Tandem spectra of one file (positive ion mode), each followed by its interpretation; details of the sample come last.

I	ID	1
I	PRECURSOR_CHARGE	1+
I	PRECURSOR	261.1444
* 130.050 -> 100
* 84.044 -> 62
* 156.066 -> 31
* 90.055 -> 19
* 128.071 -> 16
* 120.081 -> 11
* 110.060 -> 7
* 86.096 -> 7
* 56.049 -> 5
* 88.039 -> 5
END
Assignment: Likely formula C11H20N2O5 ([M+H]+, ion C11H21N2O5+). Confidence 0.94. Observed at 80 s.
Peak formulas, by exact mass: 156.066 = C7H10NO3+; 130.050 = C5H8NO3+; 128.071 = C6H10NO2+; 120.081 = C8H10N+; 110.060 = C6H8NO+; 90.055 = C3H8NO2+; 88.039 = C3H6NO2+; 86.096 = C5H12N+; 84.044 = C4H6NO+; 56.049 = C3H6N+

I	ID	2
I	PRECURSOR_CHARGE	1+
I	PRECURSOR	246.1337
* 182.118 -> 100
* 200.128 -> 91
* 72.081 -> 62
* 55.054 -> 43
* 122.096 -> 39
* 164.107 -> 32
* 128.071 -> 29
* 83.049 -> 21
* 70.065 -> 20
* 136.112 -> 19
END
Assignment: Likely formula C11H19NO5 ([M+H]+, ion C11H20NO5+). Class: Carboxylic acids and derivatives. Confidence 0.98. Observed at 80 s.
Peak formulas, by exact mass: 200.128 = C10H18NO3+ loss of CH2O2; 182.118 = C10H16NO2+ loss of CH2O2 + H2O; 164.107 = C10H14NO+ loss of CH6O4; 136.112 = C9H14N+; 128.071 = C6H10NO2+; 122.096 = C8H12N+; 83.049 = C5H7O+; 72.081 = C4H10N+; 70.065 = C4H8N+; 55.054 = C4H7+

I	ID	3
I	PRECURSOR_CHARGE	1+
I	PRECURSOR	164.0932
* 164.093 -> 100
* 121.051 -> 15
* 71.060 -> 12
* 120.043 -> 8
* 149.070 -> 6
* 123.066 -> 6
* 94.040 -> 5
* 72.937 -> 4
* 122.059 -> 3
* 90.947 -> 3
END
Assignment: C7H9N5, [M+H]+: 6-dimethylaminopurine or an isomer (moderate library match). CN(C)c1ncnc2nc[nH]c12. Compound class: Organoheterocyclic compounds > Imidazopyrimidines. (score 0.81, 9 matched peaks). Observed at 81 s.
Peak formulas, by exact mass: 164.093 = precursor; 149.070 = C6H7N5+•; 123.066 = C5H7N4+ loss of C2H3N; 122.059 = C5H6N4+•; 121.051 = C5H5N4+ loss of C2H5N; 120.043 = C5H4N4+•; 94.040 = C4H4N3+ loss of C3H6N2; 71.060 = C3H7N2+ loss of C4H3N3

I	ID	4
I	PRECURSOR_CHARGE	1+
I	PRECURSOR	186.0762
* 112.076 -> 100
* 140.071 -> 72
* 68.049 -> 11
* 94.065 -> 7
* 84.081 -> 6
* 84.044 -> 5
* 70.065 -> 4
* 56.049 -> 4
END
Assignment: Ion formula C8H12NO4+; adduct and structure open. Confidence 1.00. Observed at 82 s.
Peak formulas, by exact mass: 140.071 = C7H10NO2+ loss of CH2O2; 112.076 = C6H10NO+ loss of C2H2O3; 94.065 = C6H8N+ loss of C2H4O4; 84.081 = C5H10N+; 84.044 = C4H6NO+; 68.049 = C4H6N+

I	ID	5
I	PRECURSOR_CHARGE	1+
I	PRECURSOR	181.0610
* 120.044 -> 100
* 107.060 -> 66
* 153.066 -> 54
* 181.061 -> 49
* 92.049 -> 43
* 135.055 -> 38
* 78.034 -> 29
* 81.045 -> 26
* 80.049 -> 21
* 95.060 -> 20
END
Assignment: Ion formula C8H9N2O3+; adduct and structure open. May be an in-source fragment. Confidence 0.98. Observed at 82 s.
Peak formulas, by exact mass: 181.061 = precursor; 153.066 = C7H9N2O2+ loss of CO; 135.055 = C7H7N2O+ loss of CH2O2; 120.044 = C7H6NO+ loss of CH3NO2; 107.060 = C6H7N2+ loss of C2H2O3; 95.060 = C5H7N2+ loss of C3H2O3; 92.049 = C6H6N+ loss of C2H3NO3; 81.045 = C4H5N2+; 80.049 = C5H6N+; 78.034 = C5H4N+

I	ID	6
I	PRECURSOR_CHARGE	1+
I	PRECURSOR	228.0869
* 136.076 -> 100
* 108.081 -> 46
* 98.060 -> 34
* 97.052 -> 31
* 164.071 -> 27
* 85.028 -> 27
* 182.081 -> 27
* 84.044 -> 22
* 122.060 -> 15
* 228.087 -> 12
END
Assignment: Ion formula C10H14NO5+; adduct and structure open. Class: Carboxylic acids and derivatives. Confidence 1.00. Observed at 83 s.
Peak formulas, by exact mass: 228.087 = precursor; 182.081 = C9H12NO3+ loss of CH2O2; 164.071 = C9H10NO2+ loss of CH2O2 + H2O; 136.076 = C8H10NO+ loss of C2H4O4; 122.060 = C7H8NO+; 108.081 = C7H10N+; 98.060 = C5H8NO+; 85.028 = C4H5O2+; 84.044 = C4H6NO+

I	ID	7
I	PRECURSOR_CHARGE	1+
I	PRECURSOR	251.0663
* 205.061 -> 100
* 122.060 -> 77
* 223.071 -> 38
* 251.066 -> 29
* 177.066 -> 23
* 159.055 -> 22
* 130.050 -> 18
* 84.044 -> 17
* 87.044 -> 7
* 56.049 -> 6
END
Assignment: Likely formula C11H10N2O5 ([M+H]+, ion C11H11N2O5+). Confidence 0.91. Observed at 83 s.
Peak formulas, by exact mass: 251.066 = precursor; 223.071 = C10H11N2O4+ loss of CO; 205.061 = C10H9N2O3+ loss of CH2O2; 177.066 = C9H9N2O2+ loss of C2H2O3; 159.055 = C9H7N2O+ loss of C2H4O4; 130.050 = C5H8NO3+; 122.060 = C7H8NO+; 87.044 = C4H7O2+; 84.044 = C4H6NO+; 56.049 = C3H6N+

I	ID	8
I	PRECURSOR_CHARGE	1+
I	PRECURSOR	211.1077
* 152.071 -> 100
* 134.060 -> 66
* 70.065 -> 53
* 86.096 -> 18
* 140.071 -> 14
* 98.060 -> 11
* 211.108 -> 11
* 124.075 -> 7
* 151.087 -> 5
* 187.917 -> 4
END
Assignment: Ion formula C10H15N2O3+; adduct and structure open. Confidence 1.00. Observed at 83 s.
Peak formulas, by exact mass: 211.108 = precursor; 152.071 = C8H10NO2+ loss of C2H5NO; 151.087 = C8H11N2O+ loss of C2H4O2; 140.071 = C7H10NO2+ loss of C3H5NO; 134.060 = C8H8NO+ loss of C2H7NO2; 124.075 = C7H10NO+ loss of C3H5NO2; 98.060 = C5H8NO+; 86.096 = C5H12N+; 70.065 = C4H8N+

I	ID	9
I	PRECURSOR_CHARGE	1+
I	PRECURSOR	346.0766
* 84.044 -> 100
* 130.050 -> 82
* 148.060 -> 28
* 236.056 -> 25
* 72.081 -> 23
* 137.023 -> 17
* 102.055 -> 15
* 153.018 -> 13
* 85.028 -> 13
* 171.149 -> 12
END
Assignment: Best ion formula, uncertain: C13H16NO10+. Class: Carboxylic acids and derivatives. Confidence 0.89. Observed at 83 s.
Peak formulas, by exact mass: 236.056 = C11H10NO5+; 153.018 = C7H5O4+; 148.060 = C5H10NO4+; 137.023 = C7H5O3+; 130.050 = C5H8NO3+; 102.055 = C4H8NO2+; 85.028 = C4H5O2+; 84.044 = C4H6NO+; 72.081 = C4H10N+

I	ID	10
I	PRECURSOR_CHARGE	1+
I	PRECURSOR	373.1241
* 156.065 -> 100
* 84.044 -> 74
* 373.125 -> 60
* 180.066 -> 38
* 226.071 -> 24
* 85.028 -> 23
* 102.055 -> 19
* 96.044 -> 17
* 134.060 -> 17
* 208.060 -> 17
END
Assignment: Likely formula C15H20N2O9 ([M+H]+, ion C15H21N2O9+). Confidence 0.76. Observed at 85 s.
Peak formulas, by exact mass: 373.125 = precursor; 226.071 = C10H12NO5+; 208.060 = C10H10NO4+; 180.066 = C9H10NO3+; 156.065 = C7H10NO3+; 134.060 = C8H8NO+; 102.055 = C4H8NO2+; 96.044 = C5H6NO+; 85.028 = C4H5O2+; 84.044 = C4H6NO+

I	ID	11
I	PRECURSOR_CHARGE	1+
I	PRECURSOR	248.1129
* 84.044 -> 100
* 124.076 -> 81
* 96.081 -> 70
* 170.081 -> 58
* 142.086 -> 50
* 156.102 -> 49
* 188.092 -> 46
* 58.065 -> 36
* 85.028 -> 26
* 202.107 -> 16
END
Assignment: Likely formula C10H17NO6 ([M+H]+, ion C10H18NO6+). Confidence 1.00. Observed at 86 s.
Peak formulas, by exact mass: 202.107 = C9H16NO4+ loss of CH2O2; 188.092 = C8H14NO4+ loss of C2H4O2; 170.081 = C8H12NO3+ loss of C2H6O3; 156.102 = C8H14NO2+ loss of C2H4O4; 142.086 = C7H12NO2+; 124.076 = C7H10NO+; 96.081 = C6H10N+; 85.028 = C4H5O2+; 84.044 = C4H6NO+; 58.065 = C3H8N+
Structure candidates for C10H17NO6 [M+H]+, most likely first: CCC(NC(CCC(=O)O)C(=O)O)C(=O)OC (in silico) 19%; something else 81%

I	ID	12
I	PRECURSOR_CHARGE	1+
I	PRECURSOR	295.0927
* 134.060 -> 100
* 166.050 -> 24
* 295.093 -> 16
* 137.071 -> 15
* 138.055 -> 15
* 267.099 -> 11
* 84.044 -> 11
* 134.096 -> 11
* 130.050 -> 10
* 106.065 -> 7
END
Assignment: Best ion formula, uncertain: C13H15N2O6+. Class: Carboxylic acids and derivatives. Confidence 0.76. Observed at 86 s.
Peak formulas, by exact mass: 295.093 = precursor; 166.050 = C8H8NO3+; 138.055 = C7H8NO2+; 137.071 = C7H9N2O+; 134.096 = C9H12N+; 134.060 = C8H8NO+; 130.050 = C5H8NO3+; 106.065 = C7H8N+; 84.044 = C4H6NO+

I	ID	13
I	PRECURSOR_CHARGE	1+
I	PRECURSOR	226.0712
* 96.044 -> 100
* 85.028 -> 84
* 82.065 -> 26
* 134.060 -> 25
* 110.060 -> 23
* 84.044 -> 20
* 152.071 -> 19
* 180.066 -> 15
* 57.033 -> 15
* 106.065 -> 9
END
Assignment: Ion formula C10H12NO5+; adduct and structure open. Confidence 0.99. Observed at 87 s.
Peak formulas, by exact mass: 180.066 = C9H10NO3+ loss of CH2O2; 152.071 = C8H10NO2+ loss of C2H2O3; 134.060 = C8H8NO+ loss of C2H4O4; 110.060 = C6H8NO+; 106.065 = C7H8N+; 96.044 = C5H6NO+; 85.028 = C4H5O2+; 84.044 = C4H6NO+; 82.065 = C5H8N+; 57.033 = C3H5O+

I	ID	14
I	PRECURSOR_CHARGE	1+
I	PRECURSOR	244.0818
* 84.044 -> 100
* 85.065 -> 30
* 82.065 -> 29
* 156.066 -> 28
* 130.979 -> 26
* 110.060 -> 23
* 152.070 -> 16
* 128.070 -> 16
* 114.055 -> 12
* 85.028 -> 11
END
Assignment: Ion formula C10H14NO6+; adduct and structure open. Confidence 0.99. Observed at 87 s.
Peak formulas, by exact mass: 156.066 = C7H10NO3+ loss of C3H4O3; 152.070 = C8H10NO2+ loss of C2H4O4; 128.070 = C6H10NO2+; 114.055 = C5H8NO2+; 110.060 = C6H8NO+; 85.065 = C5H9O+; 85.028 = C4H5O2+; 84.044 = C4H6NO+; 82.065 = C5H8N+
Structure candidates for C10H13NO6 [M+H]+, most likely first: 2-(2,6-dioxopiperidin-1-yl)pentanedioic acid, O=C(O)CCC(C(=O)O)N1C(=O)CCCC1=O 11%; something else 89%

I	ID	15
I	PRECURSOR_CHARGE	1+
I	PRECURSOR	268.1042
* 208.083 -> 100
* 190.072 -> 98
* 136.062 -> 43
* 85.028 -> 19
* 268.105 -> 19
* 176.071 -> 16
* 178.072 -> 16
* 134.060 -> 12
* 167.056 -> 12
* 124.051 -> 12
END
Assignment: Likely formula C10H13N5O4 ([M+H]+, ion C10H14N5O4+). Confidence 0.97. Observed at 88 s.
Peak formulas, by exact mass: 268.105 = precursor; 208.083 = C8H10N5O2+ loss of C2H4O2; 190.072 = C8H8N5O+ loss of C2H6O3; 178.072 = C7H8N5O+ loss of C3H6O3; 167.056 = C6H7N4O2+; 136.062 = C5H6N5+; 134.060 = C8H8NO+; 124.051 = C5H6N3O+; 85.028 = C4H5O2+

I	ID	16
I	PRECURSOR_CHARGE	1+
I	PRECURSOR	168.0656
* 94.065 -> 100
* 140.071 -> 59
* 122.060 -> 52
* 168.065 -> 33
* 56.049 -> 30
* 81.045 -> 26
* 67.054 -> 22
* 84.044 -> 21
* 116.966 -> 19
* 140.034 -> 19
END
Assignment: Ion formula C8H10NO3+; adduct and structure open. Confidence 1.00. Observed at 88 s.
Peak formulas, by exact mass: 168.065 = precursor; 140.071 = C7H10NO2+ loss of CO; 140.034 = C6H6NO3+ loss of C2H4; 122.060 = C7H8NO+ loss of CH2O2; 94.065 = C6H8N+ loss of C2H2O3; 84.044 = C4H6NO+ loss of C4H4O2; 67.054 = C5H7+; 56.049 = C3H6N+

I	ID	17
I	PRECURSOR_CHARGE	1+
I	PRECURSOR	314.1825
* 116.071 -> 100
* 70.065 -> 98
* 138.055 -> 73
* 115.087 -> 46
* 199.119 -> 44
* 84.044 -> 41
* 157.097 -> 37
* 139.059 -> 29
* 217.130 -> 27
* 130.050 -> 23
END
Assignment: Likely formula C13H23N5O4 ([M+H]+, ion C13H24N5O4+). Class: Polypeptides. Confidence 0.99. Observed at 90 s.
Peak formulas, by exact mass: 199.119 = C8H15N4O2+; 157.097 = C7H13N2O2+; 138.055 = C7H8NO2+; 130.050 = C5H8NO3+; 116.071 = C5H10NO2+; 115.087 = C5H11N2O+; 84.044 = C4H6NO+; 70.065 = C4H8N+
Structure candidates for C13H23N5O4 [M+H]+, most likely first: CC(=O)NC(CCCNC(=N)N)C(=O)N1CCCC1C(=O)O (in silico) 13%; something else 87%

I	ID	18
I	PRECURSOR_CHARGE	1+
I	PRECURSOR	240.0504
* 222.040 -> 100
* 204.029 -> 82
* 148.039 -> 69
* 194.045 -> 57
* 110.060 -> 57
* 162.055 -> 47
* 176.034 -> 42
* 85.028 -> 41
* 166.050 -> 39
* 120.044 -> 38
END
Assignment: Likely formula C10H9NO6 ([M+H]+, ion C10H10NO6+). Confidence 0.86. Observed at 91 s.
Peak formulas, by exact mass: 222.040 = C10H8NO5+ loss of H2O; 204.029 = C10H6NO4+ loss of 2 H2O; 194.045 = C9H8NO4+ loss of CH2O2; 176.034 = C9H6NO3+ loss of CH2O2 + H2O; 166.050 = C8H8NO3+ loss of C2H2O3; 162.055 = C9H8NO2+ loss of CH2O4; 148.039 = C8H6NO2+ loss of C2H4O4; 120.044 = C7H6NO+; 110.060 = C6H8NO+; 85.028 = C4H5O2+

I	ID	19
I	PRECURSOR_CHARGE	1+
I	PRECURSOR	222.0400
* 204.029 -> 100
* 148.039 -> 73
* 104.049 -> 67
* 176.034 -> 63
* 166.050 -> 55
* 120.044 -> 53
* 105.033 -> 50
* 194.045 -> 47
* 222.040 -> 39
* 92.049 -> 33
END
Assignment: Ion formula C10H8NO5+; adduct and structure open. Confidence 1.00. Observed at 92 s.
Peak formulas, by exact mass: 222.040 = precursor; 204.029 = C10H6NO4+ loss of H2O; 194.045 = C9H8NO4+ loss of CO; 176.034 = C9H6NO3+ loss of CH2O2; 166.050 = C8H8NO3+ loss of C2O2; 148.039 = C8H6NO2+ loss of C2H2O3; 120.044 = C7H6NO+; 105.033 = C7H5O+; 104.049 = C7H6N+; 92.049 = C6H6N+

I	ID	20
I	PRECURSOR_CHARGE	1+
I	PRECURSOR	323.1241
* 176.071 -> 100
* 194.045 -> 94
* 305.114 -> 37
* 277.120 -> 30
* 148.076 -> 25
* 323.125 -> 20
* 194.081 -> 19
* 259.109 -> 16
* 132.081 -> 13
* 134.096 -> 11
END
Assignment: Ion formula C15H19N2O6+; adduct and structure open. Confidence 0.98. Observed at 95 s.
Peak formulas, by exact mass: 323.125 = precursor; 194.081 = C10H12NO3+; 194.045 = C9H8NO4+; 176.071 = C10H10NO2+; 148.076 = C9H10NO+; 134.096 = C9H12N+; 132.081 = C9H10N+

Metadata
Organism: Amycolatopsis japonicum
MS platform: Orbitrap ID-X
Preparation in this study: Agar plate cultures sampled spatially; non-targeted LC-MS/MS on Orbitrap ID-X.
Setting: agar plate
Data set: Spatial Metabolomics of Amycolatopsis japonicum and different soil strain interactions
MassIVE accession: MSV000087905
